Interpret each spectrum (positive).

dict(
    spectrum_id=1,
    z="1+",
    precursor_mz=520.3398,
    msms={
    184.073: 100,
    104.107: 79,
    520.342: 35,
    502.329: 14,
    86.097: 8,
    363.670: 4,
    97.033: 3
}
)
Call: [M+H]+ of LPC 18:2, C26H50NO7P (rule-based lipid annotation). Double-bond position and branching are not determined. Retention time: 7.2 min.
Fragment ions: 86.097 = C5H12N+ | 104.107 = C5H14NO+ | 184.073 = C5H15NO4P+ | 502.329 = C26H49NO6P+ loss of H2O | 520.342 = C26H51NO7P+ (precursor)

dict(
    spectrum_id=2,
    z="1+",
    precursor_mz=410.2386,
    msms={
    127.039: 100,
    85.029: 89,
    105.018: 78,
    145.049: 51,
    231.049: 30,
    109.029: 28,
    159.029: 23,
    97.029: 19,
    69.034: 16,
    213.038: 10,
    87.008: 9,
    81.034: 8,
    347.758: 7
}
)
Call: Likely formula C18H32O9 ([M+NH4]+, ion C18H36NO9+). Retention time: 6.8 min.
Fragment ions: 69.034 = C4H5O+ | 81.034 = C5H5O+ | 85.029 = C4H5O2+ | 87.008 = C3H3O3+ | 97.029 = C5H5O2+ | 105.018 = C3H5O4+ | 109.029 = C6H5O2+ | 127.039 = C6H7O3+ | 145.049 = C6H9O4+ | 159.029 = C6H7O5+
Chance of each structure for C18H32O9 [M+NH4]+: 0.13 CCCCCCCCCOC1OC(COC(=O)CC(=O)O)C(O)C(O)C1O (in silico) | 0.87 other

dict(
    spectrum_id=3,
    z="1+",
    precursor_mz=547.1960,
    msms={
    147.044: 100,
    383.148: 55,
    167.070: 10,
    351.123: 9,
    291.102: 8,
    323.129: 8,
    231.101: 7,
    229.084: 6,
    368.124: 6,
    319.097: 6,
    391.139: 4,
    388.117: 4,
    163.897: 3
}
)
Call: Composition C31H31O9+; not identified further. Retention time: 7.1 min.
Fragment ions: 147.044 = C9H7O2+ | 167.070 = C9H11O3+ | 231.101 = C14H15O3+ | 291.102 = C19H15O3+ | 319.097 = C20H15O4+ | 323.129 = C20H19O4+ | 351.123 = C21H19O5+ | 383.148 = C22H23O6+ | 391.139 = C20H23O8+

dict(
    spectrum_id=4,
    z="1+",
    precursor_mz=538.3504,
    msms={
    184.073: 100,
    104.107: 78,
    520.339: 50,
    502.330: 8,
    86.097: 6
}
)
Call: Lipid LPC 18:1;O (C26H52NO8P, [M+H]+); chains and positions are not fixed. Retention time: 7.2 min.
Fragment ions: 86.097 = C5H12N+ | 104.107 = C5H14NO+ | 184.073 = C5H15NO4P+ | 502.330 = C26H49NO6P+ loss of 2 H2O | 520.339 = C26H51NO7P+ loss of H2O

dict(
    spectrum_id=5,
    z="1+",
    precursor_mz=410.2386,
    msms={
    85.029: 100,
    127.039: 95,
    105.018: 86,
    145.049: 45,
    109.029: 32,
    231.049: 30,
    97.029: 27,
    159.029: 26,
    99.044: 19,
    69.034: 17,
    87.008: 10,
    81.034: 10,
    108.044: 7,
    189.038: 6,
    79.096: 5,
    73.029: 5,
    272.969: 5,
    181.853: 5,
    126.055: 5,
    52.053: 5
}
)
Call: Likely formula C18H32O9 ([M+NH4]+, ion C18H36NO9+). Class: Fatty Acyls. Retention time: 6.8 min.
Fragment ions: 69.034 = C4H5O+ | 73.029 = C3H5O2+ | 81.034 = C5H5O+ | 85.029 = C4H5O2+ | 87.008 = C3H3O3+ | 97.029 = C5H5O2+ | 99.044 = C5H7O2+ | 105.018 = C3H5O4+ | 109.029 = C6H5O2+ | 127.039 = C6H7O3+ | 145.049 = C6H9O4+ | 159.029 = C6H7O5+
Chance of each structure for C18H32O9 [M+NH4]+: 0.13 CCCCCCCCCOC1OC(COC(=O)CC(=O)O)C(O)C(O)C1O (in silico) | 0.87 other

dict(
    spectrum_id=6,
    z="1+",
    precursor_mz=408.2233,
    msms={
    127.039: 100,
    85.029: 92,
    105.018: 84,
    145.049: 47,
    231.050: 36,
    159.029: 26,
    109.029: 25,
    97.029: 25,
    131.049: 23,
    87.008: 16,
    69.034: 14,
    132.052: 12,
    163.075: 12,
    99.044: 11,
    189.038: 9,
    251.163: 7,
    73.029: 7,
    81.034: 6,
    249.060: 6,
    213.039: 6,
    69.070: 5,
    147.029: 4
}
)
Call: Likely formula C18H30O9 ([M+NH4]+, ion C18H34NO9+). Retention time: 6.4 min.
Fragment ions: 69.034 = C4H5O+ | 69.070 = C5H9+ | 73.029 = C3H5O2+ | 81.034 = C5H5O+ | 85.029 = C4H5O2+ | 87.008 = C3H3O3+ | 97.029 = C5H5O2+ | 99.044 = C5H7O2+ | 105.018 = C3H5O4+ | 109.029 = C6H5O2+ | 127.039 = C6H7O3+ | 131.049 = C9H7O+ | 145.049 = C6H9O4+ | 147.029 = C5H7O5+ | 159.029 = C6H7O5+ | 163.075 = C10H11O2+ | 189.038 = C7H9O6+ | 213.039 = C9H9O6+ | 249.060 = C9H13O8+ | 251.163 = C15H23O3+

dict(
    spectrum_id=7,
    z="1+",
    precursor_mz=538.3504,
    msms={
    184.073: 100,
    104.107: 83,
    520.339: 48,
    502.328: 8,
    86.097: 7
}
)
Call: Lipid LPC 18:1;O (C26H52NO8P, [M+H]+); chains and positions are not fixed. Retention time: 7.2 min.
Fragment ions: 86.097 = C5H12N+ | 104.107 = C5H14NO+ | 184.073 = C5H15NO4P+ | 502.328 = C26H49NO6P+ loss of 2 H2O | 520.339 = C26H51NO7P+ loss of H2O

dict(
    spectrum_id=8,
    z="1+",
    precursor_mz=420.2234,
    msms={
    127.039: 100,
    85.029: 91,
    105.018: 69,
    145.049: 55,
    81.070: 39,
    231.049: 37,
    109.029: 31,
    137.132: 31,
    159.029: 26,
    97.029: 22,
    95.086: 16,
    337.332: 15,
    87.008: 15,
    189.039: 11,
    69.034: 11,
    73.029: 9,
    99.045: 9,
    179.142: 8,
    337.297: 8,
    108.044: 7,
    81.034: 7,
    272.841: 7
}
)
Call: Likely formula C19H30O9 ([M+NH4]+, ion C19H34NO9+). Retention time: 6.3 min.
Fragment ions: 69.034 = C4H5O+ | 73.029 = C3H5O2+ | 81.034 = C5H5O+ | 81.070 = C6H9+ | 85.029 = C4H5O2+ | 87.008 = C3H3O3+ | 95.086 = C7H11+ | 97.029 = C5H5O2+ | 99.045 = C5H7O2+ | 105.018 = C3H5O4+ | 109.029 = C6H5O2+ | 127.039 = C6H7O3+ | 137.132 = C10H17+ | 145.049 = C6H9O4+ | 159.029 = C6H7O5+ | 179.142 = C12H19O+ | 189.039 = C7H9O6+ | 231.049 = C9H11O7+
Chance of each structure for C19H30O9 [M+NH4]+: 0.19 CC(C)=CCCC(C)=CCOC1OC(COC(=O)CC(=O)O)C(O)C(O)C1O | 0.16 C=CC(C)(CCC=C(C)C)OC1OC(COC(=O)CC(=O)O)C(O)C(O)C1O | 0.65 other

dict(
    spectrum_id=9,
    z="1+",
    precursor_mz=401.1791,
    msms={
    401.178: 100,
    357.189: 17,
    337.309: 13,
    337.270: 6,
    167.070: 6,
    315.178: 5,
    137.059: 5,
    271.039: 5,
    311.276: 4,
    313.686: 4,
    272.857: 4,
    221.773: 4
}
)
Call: No annotation. Retention time: 6.3 min.

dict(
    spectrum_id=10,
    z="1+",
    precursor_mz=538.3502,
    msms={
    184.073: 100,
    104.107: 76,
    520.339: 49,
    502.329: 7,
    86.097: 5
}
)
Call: Lipid LPC 18:1;O (C26H52NO8P, [M+H]+); chains and positions are not fixed. Retention time: 7.2 min.
Fragment ions: 86.097 = C5H12N+ | 104.107 = C5H14NO+ | 184.073 = C5H15NO4P+ | 502.329 = C26H49NO6P+ loss of 2 H2O | 520.339 = C26H51NO7P+ loss of H2O

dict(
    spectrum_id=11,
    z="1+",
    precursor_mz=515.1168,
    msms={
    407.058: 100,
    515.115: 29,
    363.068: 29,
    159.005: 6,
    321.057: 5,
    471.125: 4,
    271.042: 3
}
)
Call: Likely formula C23H24O12 ([M+Na]+, ion C23H24NaO12+). Retention time: 6.3 min.
Fragment ions: 159.005 = C7H4NaO3+ | 321.057 = C13H14NaO8+ | 363.068 = C15H16NaO9+ | 407.058 = C16H16NaO11+ | 515.115 = C23H24NaO12+ (precursor)

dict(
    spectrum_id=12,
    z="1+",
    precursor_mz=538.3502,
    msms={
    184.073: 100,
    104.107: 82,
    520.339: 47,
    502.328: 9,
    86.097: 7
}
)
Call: Lipid LPC 18:1;O (C26H52NO8P, [M+H]+); chains and positions are not fixed. Retention time: 7.2 min.
Fragment ions: 86.097 = C5H12N+ | 104.107 = C5H14NO+ | 184.073 = C5H15NO4P+ | 502.328 = C26H49NO6P+ loss of 2 H2O | 520.339 = C26H51NO7P+ loss of H2O

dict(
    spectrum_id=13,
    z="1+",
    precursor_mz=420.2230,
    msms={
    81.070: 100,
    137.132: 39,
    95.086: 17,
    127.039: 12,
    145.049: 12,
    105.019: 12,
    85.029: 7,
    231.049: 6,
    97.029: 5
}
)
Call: Likely formula C19H30O9 ([M+NH4]+, ion C19H34NO9+). Retention time: 6.2 min.
Fragment ions: 81.070 = C6H9+ | 85.029 = C4H5O2+ | 95.086 = C7H11+ | 97.029 = C5H5O2+ | 105.019 = C3H5O4+ | 127.039 = C6H7O3+ | 137.132 = C10H17+ | 145.049 = C6H9O4+ | 231.049 = C9H11O7+
Chance of each structure for C19H30O9 [M+NH4]+: 0.44 C=CC(C)(CCC=C(C)C)OC1OC(COC(=O)CC(=O)O)C(O)C(O)C1O | 0.33 CC(C)=CCCC(C)=CCOC1OC(COC(=O)CC(=O)O)C(O)C(O)C1O | 0.23 other

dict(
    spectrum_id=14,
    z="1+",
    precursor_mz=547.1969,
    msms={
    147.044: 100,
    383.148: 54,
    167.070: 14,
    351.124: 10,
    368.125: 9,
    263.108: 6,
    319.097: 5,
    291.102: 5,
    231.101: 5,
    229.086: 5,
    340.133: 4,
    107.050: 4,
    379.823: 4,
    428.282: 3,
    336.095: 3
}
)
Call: Composition C31H31O9+; not identified further. Retention time: 6.7 min.
Fragment ions: 147.044 = C9H7O2+ | 167.070 = C9H11O3+ | 229.086 = C14H13O3+ | 231.101 = C14H15O3+ | 263.108 = C18H15O2+ | 291.102 = C19H15O3+ | 319.097 = C20H15O4+ | 351.124 = C21H19O5+ | 383.148 = C22H23O6+

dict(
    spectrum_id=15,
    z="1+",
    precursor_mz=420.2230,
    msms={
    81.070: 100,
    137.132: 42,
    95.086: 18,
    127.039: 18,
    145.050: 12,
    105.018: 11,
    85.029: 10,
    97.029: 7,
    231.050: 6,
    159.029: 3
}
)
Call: Likely formula C19H30O9 ([M+NH4]+, ion C19H34NO9+). Retention time: 6.3 min.
Fragment ions: 81.070 = C6H9+ | 85.029 = C4H5O2+ | 95.086 = C7H11+ | 97.029 = C5H5O2+ | 105.018 = C3H5O4+ | 127.039 = C6H7O3+ | 137.132 = C10H17+ | 145.050 = C6H9O4+ | 231.050 = C9H11O7+
Chance of each structure for C19H30O9 [M+NH4]+: 0.44 C=CC(C)(CCC=C(C)C)OC1OC(COC(=O)CC(=O)O)C(O)C(O)C1O | 0.33 CC(C)=CCCC(C)=CCOC1OC(COC(=O)CC(=O)O)C(O)C(O)C1O | 0.23 other

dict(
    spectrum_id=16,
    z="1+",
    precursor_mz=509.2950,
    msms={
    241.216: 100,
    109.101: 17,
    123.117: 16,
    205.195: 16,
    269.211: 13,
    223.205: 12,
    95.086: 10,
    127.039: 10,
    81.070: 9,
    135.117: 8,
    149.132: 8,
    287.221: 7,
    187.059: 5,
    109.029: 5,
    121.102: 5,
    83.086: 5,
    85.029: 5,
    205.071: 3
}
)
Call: Likely formula C24H44O11 ([M+H]+, ion C24H45O11+). Class: Saccharolipids. Retention time: 6.5 min.
Fragment ions: 81.070 = C6H9+ | 83.086 = C6H11+ | 85.029 = C4H5O2+ | 95.086 = C7H11+ | 109.029 = C6H5O2+ | 109.101 = C8H13+ | 121.102 = C9H13+ | 123.117 = C9H15+ | 127.039 = C6H7O3+ | 135.117 = C10H15+ | 149.132 = C11H17+ | 187.059 = C8H11O5+ | 205.195 = C15H25+ | 223.205 = C15H27O+ | 241.216 = C15H29O2+ | 269.211 = C16H29O3+ | 287.221 = C16H31O4+
Chance of each structure for C24H44O11 [M+H]+: 0.11 Ustilagic acid C, CC(=O)OCC1OC(OCC(O)CCCCCCCCCCCCC(O)C(=O)O)C(O)C(O)C1O | 0.89 other

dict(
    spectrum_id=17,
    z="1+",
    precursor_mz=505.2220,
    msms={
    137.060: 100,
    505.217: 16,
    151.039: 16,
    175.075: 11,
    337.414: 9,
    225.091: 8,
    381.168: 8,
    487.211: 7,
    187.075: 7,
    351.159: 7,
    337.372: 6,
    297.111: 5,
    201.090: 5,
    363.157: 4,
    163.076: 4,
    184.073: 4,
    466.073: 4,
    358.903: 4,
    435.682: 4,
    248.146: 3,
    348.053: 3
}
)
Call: Tentative composition C30H33O7+. Retention time: 6.6 min.
Fragment ions: 137.060 = C8H9O2+ | 151.039 = C8H7O3+ | 163.076 = C10H11O2+ | 175.075 = C11H11O2+ | 187.075 = C12H11O2+ | 201.090 = C13H13O2+ | 225.091 = C15H13O2+ | 297.111 = C18H17O4+ | 351.159 = C22H23O4+ | 381.168 = C23H25O5+ | 487.211 = C30H31O6+ loss of H2O | 505.217 = C30H33O7+ (precursor)

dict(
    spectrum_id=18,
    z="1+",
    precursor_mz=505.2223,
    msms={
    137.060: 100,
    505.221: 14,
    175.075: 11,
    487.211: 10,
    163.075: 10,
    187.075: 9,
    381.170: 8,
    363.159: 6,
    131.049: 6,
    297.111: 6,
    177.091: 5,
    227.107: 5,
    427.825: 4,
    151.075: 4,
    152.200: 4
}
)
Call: Composition C30H33O7+; not identified further. Retention time: 6.7 min.
Fragment ions: 131.049 = C9H7O+ | 137.060 = C8H9O2+ | 163.075 = C10H11O2+ | 175.075 = C11H11O2+ | 177.091 = C11H13O2+ | 187.075 = C12H11O2+ | 227.107 = C15H15O2+ | 363.159 = C23H23O4+ | 381.170 = C23H25O5+ | 487.211 = C30H31O6+ loss of H2O | 505.221 = C30H33O7+ (precursor)

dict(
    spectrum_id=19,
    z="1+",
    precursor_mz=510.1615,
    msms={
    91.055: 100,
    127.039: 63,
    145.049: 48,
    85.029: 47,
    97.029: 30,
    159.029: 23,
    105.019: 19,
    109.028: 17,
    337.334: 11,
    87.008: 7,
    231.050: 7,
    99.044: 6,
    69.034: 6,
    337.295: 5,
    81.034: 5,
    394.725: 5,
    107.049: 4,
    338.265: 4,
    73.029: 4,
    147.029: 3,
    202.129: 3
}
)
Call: Likely formula C23H24O12 ([M+NH4]+, ion C23H28NO12+). Retention time: 6.3 min.
Fragment ions: 69.034 = C4H5O+ | 81.034 = C5H5O+ | 85.029 = C4H5O2+ | 87.008 = C3H3O3+ | 91.055 = C7H7+ | 97.029 = C5H5O2+ | 99.044 = C5H7O2+ | 105.019 = C3H5O4+ | 107.049 = C7H7O+ | 109.028 = C6H5O2+ | 127.039 = C6H7O3+ | 145.049 = C6H9O4+ | 159.029 = C6H7O5+ | 231.050 = C9H11O7+

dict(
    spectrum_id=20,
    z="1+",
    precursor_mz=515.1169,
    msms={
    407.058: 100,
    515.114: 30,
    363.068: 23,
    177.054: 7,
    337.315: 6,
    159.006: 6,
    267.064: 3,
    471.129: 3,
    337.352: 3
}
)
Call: Likely formula C23H24O12 ([M+Na]+, ion C23H24NaO12+). Retention time: 6.3 min.
Fragment ions: 159.006 = C7H4NaO3+ | 177.054 = C10H9O3+ | 363.068 = C15H16NaO9+ | 407.058 = C16H16NaO11+ | 515.114 = C23H24NaO12+ (precursor)

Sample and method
Source: Alpinia officinarum
Mass spectrometer: Orbitrap Fusion
Study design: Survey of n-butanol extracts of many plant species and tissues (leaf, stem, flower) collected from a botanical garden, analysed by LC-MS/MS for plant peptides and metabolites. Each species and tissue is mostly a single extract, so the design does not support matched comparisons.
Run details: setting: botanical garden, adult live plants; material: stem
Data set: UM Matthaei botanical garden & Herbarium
